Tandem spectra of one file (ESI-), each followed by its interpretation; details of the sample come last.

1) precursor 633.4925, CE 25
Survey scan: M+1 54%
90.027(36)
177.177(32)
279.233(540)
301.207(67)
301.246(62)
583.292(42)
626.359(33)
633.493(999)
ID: No annotation. Retention time: 162 s.

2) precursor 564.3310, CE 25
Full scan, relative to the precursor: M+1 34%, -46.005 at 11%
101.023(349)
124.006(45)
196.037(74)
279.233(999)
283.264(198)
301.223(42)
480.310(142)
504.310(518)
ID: Fragments are those of a lysophosphatidylcholine. Mass fits LPC 18:2, C26H50NO7P, as [M+HCOO]-. The chain is known only by its carbons and double bonds. Retention time: 200 s.
Assigned peaks: m/z 279.233 C18H31O2-; m/z 283.264 C18H35O2-; m/z 480.310 C23H47NO7P- (loss of C4H4O2); m/z 504.310 C25H47NO7P- (loss of C2H4O2)

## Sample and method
Mass spectrometer: Thermo Q Exactive Plus Orbitrap
Run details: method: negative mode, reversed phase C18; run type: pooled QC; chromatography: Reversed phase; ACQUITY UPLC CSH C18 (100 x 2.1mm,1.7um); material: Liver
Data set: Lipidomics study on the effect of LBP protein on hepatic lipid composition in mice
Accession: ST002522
